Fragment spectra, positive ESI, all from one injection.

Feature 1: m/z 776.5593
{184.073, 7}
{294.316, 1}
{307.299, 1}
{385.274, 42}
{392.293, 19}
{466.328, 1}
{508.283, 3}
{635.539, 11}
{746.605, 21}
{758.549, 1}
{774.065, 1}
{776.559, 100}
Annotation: Composition C45H79NO7P+; not identified further. Class: Glycerophospholipids. (p = 1.00). RT 433 s.
Peak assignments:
776.559 C45H79NO7P+ precursor
635.539 C43H71O3+
508.283 C27H43NO6P+
385.274 C25H37O3+
184.073 C5H15NO4P+

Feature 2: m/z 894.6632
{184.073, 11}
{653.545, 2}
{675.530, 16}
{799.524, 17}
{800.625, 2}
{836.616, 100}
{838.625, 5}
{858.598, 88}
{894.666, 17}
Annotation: No annotation. RT 434 s.

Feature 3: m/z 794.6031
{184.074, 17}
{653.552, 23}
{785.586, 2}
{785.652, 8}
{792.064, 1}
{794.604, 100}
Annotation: [M+H]+ of PC O-38:5, C46H84NO7P (rule-based lipid annotation). Only the total of carbons and double bonds is known. RT 436 s.
Peak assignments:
794.604 C46H85NO7P+ precursor
184.074 C5H15NO4P+

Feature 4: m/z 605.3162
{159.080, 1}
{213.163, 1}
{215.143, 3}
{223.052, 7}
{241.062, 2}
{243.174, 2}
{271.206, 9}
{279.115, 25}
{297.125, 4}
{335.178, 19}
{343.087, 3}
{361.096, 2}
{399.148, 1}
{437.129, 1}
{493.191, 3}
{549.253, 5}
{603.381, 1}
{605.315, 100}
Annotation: [M+H]+ of C33H50O6P2. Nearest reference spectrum Bis (2,4-di-tert-butylphenyl) pentaerythritol diphosphite, CC(C)(C)c1ccc(OP2OCC3(CO2)COP(Oc2ccc(C(C)(C)C)cc2C(C)(C)C)OC3)c(C(C)(C)C)c1; the fit is partial, so an isomer is as likely. RT 438 s.
Peak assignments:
605.315 C33H51O6P2+ precursor
335.178 C19H28O3P+
279.115 C15H20O3P+
271.206 C19H27O+
243.174 C17H23O+
223.052 C11H12O3P+
215.143 C15H19O+
213.163 C16H21+
159.080 C11H11O+

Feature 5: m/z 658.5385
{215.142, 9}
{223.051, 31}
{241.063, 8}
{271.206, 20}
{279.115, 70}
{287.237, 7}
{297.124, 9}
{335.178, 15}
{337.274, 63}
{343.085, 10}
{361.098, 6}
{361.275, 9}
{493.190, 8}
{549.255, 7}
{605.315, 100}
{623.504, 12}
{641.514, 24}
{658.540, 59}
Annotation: diacylglycerol; DG 18:2_20:4; C41H68O5; [M+NH4]+. Double-bond positions are not determined. RT 438 s.
Peak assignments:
658.540 C41H72NO5+ precursor
641.514 C41H69O5+ loss of NH3
623.504 C41H67O4+ loss of H2O + NH3
361.275 C23H37O3+
337.274 C21H37O3+
287.237 C20H31O+
271.206 C19H27O+
215.142 C15H19O+

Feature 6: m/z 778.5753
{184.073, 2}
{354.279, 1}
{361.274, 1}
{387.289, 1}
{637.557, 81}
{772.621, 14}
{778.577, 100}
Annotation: Composition C45H81NO7P+; not identified further. (p = 0.97). RT 440 s.
Peak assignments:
778.577 C45H81NO7P+ precursor
637.557 C43H73O3+

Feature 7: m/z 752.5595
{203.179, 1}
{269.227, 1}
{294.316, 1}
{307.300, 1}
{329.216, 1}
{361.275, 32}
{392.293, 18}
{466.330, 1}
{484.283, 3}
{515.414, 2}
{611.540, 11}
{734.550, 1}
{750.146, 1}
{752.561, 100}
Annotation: [M+H]+ of PE O-38:5, C43H78NO7P. (p = 0.99). RT 441 s.
Peak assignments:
752.561 C43H79NO7P+ precursor
734.550 C43H77NO6P+ loss of H2O
611.540 C41H71O3+
484.283 C25H43NO6P+
361.275 C23H37O3+
307.300 C21H39O+

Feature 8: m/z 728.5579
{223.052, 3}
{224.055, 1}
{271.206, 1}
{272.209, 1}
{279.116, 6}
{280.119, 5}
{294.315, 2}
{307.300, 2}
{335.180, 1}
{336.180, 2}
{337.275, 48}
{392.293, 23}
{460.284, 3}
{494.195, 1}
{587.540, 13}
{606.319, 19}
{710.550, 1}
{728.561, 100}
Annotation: C41H79NO7P+; most likely C41H78NO7P as [M+H]+. No structure assigned. (p = 0.95). RT 443 s.
Peak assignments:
728.561 C41H79NO7P+ precursor
587.540 C39H71O3+
460.284 C23H43NO6P+
337.275 C21H37O3+
307.300 C21H39O+
223.052 C11H12O3P+

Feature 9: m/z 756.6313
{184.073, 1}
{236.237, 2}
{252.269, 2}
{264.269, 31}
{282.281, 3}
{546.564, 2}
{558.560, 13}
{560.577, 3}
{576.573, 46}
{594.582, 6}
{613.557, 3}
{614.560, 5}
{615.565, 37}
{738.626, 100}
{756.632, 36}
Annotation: Fragments are those of a hexosylceramide. Mass fits HexCer 18:1;O2/20:0, C44H85NO8, as [M+H]+. RT 446 s.
Peak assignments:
756.632 C44H86NO8+ precursor
738.626 C44H84NO7+ loss of H2O
594.582 C38H76NO3+
576.573 C38H74NO2+
558.560 C38H72NO+
264.269 C18H34N+

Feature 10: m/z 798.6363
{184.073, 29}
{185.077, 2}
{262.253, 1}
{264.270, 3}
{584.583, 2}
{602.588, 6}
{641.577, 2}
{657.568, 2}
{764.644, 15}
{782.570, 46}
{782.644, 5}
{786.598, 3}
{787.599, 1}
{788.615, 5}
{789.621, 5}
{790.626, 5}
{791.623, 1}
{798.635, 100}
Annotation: ether phosphatidylcholine; PC O-38:3; C46H88NO7P; [M+H]+. Only the total of carbons and double bonds is known. RT 449 s.
Peak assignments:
798.635 C46H89NO7P+ precursor
602.588 C40H76NO2+
264.270 C18H34N+
184.073 C5H15NO4P+

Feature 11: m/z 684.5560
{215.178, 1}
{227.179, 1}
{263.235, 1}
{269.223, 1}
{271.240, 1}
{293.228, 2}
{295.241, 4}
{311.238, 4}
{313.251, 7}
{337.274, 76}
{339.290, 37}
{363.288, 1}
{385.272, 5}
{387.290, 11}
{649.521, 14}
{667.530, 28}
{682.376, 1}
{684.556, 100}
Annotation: Fragments are those of a diacylglycerol. Mass fits DG 40:7, C43H70O5, as [M+NH4]+. Only the total of carbons and double bonds is known. RT 451 s.
Peak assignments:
684.556 C43H74NO5+ precursor
667.530 C43H71O5+ loss of NH3
649.521 C43H69O4+ loss of H2O + NH3
387.290 C25H39O3+
385.272 C25H37O3+
339.290 C21H39O3+
337.274 C21H37O3+
313.251 C22H33O+
311.238 C22H31O+
295.241 C22H31+

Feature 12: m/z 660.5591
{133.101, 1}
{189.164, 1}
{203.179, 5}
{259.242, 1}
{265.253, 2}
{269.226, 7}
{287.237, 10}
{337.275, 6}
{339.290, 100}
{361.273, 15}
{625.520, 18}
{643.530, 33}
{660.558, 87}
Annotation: Head-group and chain ions give diacylglycerol: DG 18:1_20:4, C41H70O5, [M+NH4]+. Chain lengths come from the fragments; sn-positions and double-bond positions are open. RT 461 s.
Peak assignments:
660.558 C41H74NO5+ precursor
643.530 C41H71O5+ loss of NH3
625.520 C41H69O4+ loss of H2O + NH3
361.273 C23H37O3+
339.290 C21H39O3+
337.275 C21H37O3+
287.237 C20H31O+
269.226 C20H29+
203.179 C15H23+

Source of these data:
Organism: Mus musculus
Time: 10 months
Treatment: maternal Western high-fat diet, no BPA
Material: plasma
Dataset: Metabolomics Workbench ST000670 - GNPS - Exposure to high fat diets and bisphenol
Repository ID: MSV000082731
